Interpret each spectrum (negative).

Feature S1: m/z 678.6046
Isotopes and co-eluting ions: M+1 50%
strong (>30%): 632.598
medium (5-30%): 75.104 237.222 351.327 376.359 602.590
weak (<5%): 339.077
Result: Main product ions: 632.598 C41H78NO3-, 376.359 C25H46NO-, 237.222 C16H29O-. Composition C42H80NO5-; not identified further. Class: Sphingolipids. Estimated probability 1.00. RT 743 s. CE 25.

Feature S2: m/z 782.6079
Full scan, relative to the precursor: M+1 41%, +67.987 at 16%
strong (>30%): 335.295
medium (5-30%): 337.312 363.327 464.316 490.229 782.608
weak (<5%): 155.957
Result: Assigned ions: 464.316 C23H47NO6P-, 337.312 C22H41O2-, 335.295 C22H39O2-. C45H85NO7P-; most likely C45H86NO7P as [M-H]-. No structure assigned. Class: Glycerophospholipids. Estimated probability 0.98. RT 763 s. CE 25.

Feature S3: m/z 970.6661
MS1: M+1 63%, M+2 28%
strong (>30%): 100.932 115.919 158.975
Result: Unassigned. RT 737 s. CE 25.

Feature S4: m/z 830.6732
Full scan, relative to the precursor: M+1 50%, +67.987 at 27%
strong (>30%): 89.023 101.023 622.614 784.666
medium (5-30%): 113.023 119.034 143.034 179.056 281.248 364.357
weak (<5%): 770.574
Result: Fragments: 784.666 C46H90NO8-, 622.614 C40H80NO3-, 281.248 C18H33O2-. Composition C47H92NO10-; not identified further. Class: Sphingolipids. Estimated probability 0.99. RT 738 s. CE 25.

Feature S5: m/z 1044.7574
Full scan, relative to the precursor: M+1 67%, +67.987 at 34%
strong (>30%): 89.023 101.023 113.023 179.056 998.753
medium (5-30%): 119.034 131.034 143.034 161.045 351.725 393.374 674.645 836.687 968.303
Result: Fragment formulas: 998.753 C56H104NO13-, 674.645 C44H84NO3-, 393.374 C26H49O2-, 179.056 C6H11O6-, 161.045 C6H9O5-, 143.034 C6H7O4-. Composition C57H106NO15-; not identified further. Class: Sphingolipids. Estimated probability 0.97. RT 751 s. CE 25.

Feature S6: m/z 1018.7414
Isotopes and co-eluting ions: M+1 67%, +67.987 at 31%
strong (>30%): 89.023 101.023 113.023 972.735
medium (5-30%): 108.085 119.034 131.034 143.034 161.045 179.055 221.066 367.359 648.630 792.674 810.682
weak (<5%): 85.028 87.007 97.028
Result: Assigned ions: 972.735 C54H102NO13-, 179.055 C6H11O6-. Composition C55H104NO15-; not identified further. Class: Sphingolipids. Estimated probability 0.99. RT 753 s. CE 25.

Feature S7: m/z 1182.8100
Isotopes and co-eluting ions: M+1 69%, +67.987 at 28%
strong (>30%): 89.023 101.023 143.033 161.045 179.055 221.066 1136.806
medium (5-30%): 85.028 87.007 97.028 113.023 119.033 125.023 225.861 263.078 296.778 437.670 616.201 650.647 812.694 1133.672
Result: Assigned ions: 1136.806 C60H114NO18-, 263.078 C10H15O8-, 221.066 C8H13O7-, 179.055 C6H11O6-, 161.045 C6H9O5-. Composition C61H116NO20-; not identified further. Estimated probability 0.93. RT 761 s. CE 25.

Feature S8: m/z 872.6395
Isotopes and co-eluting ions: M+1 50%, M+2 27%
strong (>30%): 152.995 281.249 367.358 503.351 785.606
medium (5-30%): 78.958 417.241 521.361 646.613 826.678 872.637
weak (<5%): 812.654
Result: Fragment formulas: 503.351 C27H52O6P-, 367.358 C24H47O2-. Head-group and chain ions give phosphatidylserine: PS 18:1_24:0, C48H92NO10P, [M-H]-. RT 765 s. CE 25.

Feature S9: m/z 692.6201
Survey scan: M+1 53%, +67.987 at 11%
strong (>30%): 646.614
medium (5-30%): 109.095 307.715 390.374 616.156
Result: Fragment formulas: 646.614 C42H80NO3-, 390.374 C26H48NO-. Composition C43H82NO5-; not identified further. Estimated probability 0.99. RT 752 s. CE 25.

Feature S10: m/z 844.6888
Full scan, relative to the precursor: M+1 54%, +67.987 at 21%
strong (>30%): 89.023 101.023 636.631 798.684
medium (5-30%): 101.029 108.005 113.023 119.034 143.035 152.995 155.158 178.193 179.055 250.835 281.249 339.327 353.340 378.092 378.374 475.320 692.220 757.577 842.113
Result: Composition C48H94NO10-; not identified further. Class: Sphingolipids. Estimated probability 1.00. RT 771 s. CE 25.

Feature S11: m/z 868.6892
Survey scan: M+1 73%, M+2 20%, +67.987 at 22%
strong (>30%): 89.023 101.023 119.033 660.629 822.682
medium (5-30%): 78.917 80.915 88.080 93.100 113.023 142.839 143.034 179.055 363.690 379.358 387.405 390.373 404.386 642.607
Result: Main product ions: 822.682 C49H92NO8-, 660.629 C43H82NO3-. Composition C50H94NO10-; not identified further. Estimated probability 0.99. RT 745 s. CE 25.

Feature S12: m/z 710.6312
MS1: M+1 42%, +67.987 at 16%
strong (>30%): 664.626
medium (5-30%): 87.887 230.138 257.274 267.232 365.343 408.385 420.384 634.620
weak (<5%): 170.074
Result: Peaks explained: 664.626 C42H82NO4-, 420.384 C27H50NO2-, 408.385 C26H50NO2-, 365.343 C24H45O2-, 267.232 C17H31O2-. Composition C43H84NO6-; not identified further. Class: Sphingolipids. Estimated probability 1.00. RT 741 s. CE 25.

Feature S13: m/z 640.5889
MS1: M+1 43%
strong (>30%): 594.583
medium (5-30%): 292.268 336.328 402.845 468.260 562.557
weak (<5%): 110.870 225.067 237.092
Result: Main product ions: 594.583 C38H76NO3-, 562.557 C37H72NO2-, 336.328 C22H42NO-. Composition C39H78NO5-; not identified further. Class: Sphingolipids. Estimated probability 1.00. RT 740 s. CE 25.

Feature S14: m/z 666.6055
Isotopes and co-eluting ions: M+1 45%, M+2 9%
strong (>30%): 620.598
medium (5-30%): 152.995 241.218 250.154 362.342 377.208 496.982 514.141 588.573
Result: Fragments: 620.598 C40H78NO3-, 241.218 C15H29O2-. Composition C41H80NO5-; not identified further. Estimated probability 0.99. RT 736 s. CE 25.

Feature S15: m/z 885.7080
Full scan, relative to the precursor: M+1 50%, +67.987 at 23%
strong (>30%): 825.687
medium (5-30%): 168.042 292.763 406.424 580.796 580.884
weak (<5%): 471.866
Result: Peaks explained: 825.687 C48H94N2O6P-, 168.042 C4H11NO4P-. Level 3: SM 44:2;O2 | C49H97N2O6P | [M+HCOO]-. RT 763 s. CE 25.

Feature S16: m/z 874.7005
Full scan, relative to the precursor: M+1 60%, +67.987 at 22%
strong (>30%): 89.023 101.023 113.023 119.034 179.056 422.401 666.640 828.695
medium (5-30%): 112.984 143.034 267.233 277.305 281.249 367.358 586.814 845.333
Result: Peaks explained: 828.695 C48H94NO9-, 666.640 C42H84NO4-, 422.401 C27H52NO2-, 179.056 C6H11O6-, 143.034 C6H7O4-, 119.034 C4H7O4-. Composition C49H96NO11-; not identified further. Estimated probability 0.92. RT 749 s. CE 25.

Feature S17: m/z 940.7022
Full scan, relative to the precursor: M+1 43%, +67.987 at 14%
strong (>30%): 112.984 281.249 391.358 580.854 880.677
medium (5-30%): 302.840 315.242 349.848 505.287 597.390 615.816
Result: Peaks explained: 880.677 C51H95NO8P-, 505.287 C32H42O3P-, 391.358 C26H47O2-, 281.249 C18H33O2-. PC 18:1_26:2, C52H98NO8P, [M+HCOO]-; phosphatidylcholine by its class-specific fragments. Double-bond positions are not determined. RT 772 s. CE 25.

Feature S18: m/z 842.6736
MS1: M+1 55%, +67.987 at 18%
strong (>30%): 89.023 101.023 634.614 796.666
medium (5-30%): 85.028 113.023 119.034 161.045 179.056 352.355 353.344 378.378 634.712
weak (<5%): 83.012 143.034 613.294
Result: Peaks explained: 796.666 C47H90NO8-, 634.614 C41H80NO3-, 119.034 C4H7O4-. Composition C48H92NO10-; not identified further. Estimated probability 0.99. RT 748 s. CE 25.

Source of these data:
Sample origin: Homo sapiens
Acquired on: Thermo Q Exactive Orbitrap
Sample: genotype: STBD1 knockdown (shSTBD1); material: renal cancer cells; method: negative ion mode; extract: methanol-chloroform lipid extraction; medium: DMEM with 10% fetal bovine serum; strain: RCC4
Project: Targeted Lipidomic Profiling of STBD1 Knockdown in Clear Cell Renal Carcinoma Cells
